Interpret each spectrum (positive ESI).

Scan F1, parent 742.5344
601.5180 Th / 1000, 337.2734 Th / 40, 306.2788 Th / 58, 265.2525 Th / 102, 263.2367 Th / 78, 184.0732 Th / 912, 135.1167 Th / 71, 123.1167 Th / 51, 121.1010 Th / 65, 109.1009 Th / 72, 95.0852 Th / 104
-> Composition C41H77NO8P+; not identified further. Class: Glycerophospholipids. Estimated probability 1.00. Observed at 1169 s.
Fragment ions: 601.5180 C39H69O4+ loss of C2H8NO4P | 337.2734 C21H37O3+ | 306.2788 C20H36NO+ | 265.2525 C18H33O+ | 263.2367 C18H31O+ | 184.0732 C5H15NO4P+ | 135.1167 C10H15+ | 123.1167 C9H15+ | 121.1010 C9H13+ | 109.1009 C8H13+ | 95.0852 C7H11+

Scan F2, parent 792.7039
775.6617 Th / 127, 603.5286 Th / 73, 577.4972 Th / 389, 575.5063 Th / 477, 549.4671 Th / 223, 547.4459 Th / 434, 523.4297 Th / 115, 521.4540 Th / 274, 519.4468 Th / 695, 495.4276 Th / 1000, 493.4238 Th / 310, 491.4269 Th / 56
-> Composition C49H94NO6+; not identified further. Class: Glycerolipids. Estimated probability 1.00. Observed at 1594 s.
Fragment ions: 521.4540 C33H61O4+ | 493.4238 C31H57O4+

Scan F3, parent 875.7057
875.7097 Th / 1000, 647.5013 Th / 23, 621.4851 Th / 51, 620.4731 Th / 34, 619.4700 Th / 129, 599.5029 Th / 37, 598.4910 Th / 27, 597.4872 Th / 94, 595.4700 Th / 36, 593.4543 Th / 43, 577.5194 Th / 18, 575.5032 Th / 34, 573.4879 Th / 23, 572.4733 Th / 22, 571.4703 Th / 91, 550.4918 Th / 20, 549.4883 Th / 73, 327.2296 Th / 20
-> C55H96NaO6+; most likely C55H96O6 as [M+Na]+. No structure assigned. Class: Glycerolipids. Estimated probability 0.96. Observed at 1612 s.
Fragment ions: 875.7097 precursor | 647.5013 C41H68NaO4+ | 619.4700 C39H64NaO4+ | 577.5194 C37H69O4+ | 573.4879 C37H65O4+ | 549.4883 C35H65O4+ | 327.2296 C20H32NaO2+

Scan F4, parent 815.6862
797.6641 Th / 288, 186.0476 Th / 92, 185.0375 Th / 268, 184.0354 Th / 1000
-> Not annotated. Observed at 1391 s.

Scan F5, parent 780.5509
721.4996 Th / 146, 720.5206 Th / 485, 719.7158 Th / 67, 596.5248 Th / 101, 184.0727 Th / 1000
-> Level 3: PC 36:5 | C44H78NO8P | [M+H]+. Sum composition; the individual chains are not resolved. Observed at 1046 s.
Fragment ions: 721.4996 C41H72NO7P+• | 596.5248 C36H70NO5+ loss of C8H9O3P | 184.0727 C5H15NO4P+

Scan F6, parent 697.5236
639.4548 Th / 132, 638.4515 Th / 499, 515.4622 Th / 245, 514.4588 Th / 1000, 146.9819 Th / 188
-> [M+Na]+ of SM 32:1;O2, C37H75N2O6P. Estimated probability 0.96. Observed at 946 s.
Fragment ions: 638.4515 C34H66NNaO6P+ loss of C3H9N | 146.9819 C2H5NaO4P+

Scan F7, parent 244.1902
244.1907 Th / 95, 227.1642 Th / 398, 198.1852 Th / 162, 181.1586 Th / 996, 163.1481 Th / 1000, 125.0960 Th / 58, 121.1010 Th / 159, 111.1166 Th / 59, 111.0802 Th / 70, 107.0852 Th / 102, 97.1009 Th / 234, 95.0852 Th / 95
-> Composition C13H26NO3+; not identified further. Estimated probability 1.00. Observed at 616 s.
Fragment ions: 244.1907 precursor | 227.1642 C13H23O3+ loss of NH3 | 198.1852 C12H24NO+ loss of CH2O2 | 181.1586 C12H21O+ loss of CH5NO2 | 163.1481 C12H19+ loss of CH7NO3 | 125.0960 C8H13O+ loss of C5H13NO2 | 121.1010 C9H13+ loss of C4H13NO3 | 111.1166 C8H15+ loss of C5H11NO3 | 111.0802 C7H11O+ loss of C6H15NO2 | 107.0852 C8H11+ loss of C5H15NO3 | 97.1009 C7H13+ loss of C6H13NO3 | 95.0852 C7H11+ loss of C6H15NO3

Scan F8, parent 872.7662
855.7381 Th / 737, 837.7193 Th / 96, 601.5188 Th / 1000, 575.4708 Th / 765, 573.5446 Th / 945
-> Tentative composition C55H102NO6+. Observed at 1619 s.
Fragment ions: 601.5188 C39H69O4+ | 573.5446 C35H73O5+

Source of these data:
MS platform: LTQ Velos ETD
Run type: pooled QC
Method: LC-MS/MS lipidomics positive mode
Data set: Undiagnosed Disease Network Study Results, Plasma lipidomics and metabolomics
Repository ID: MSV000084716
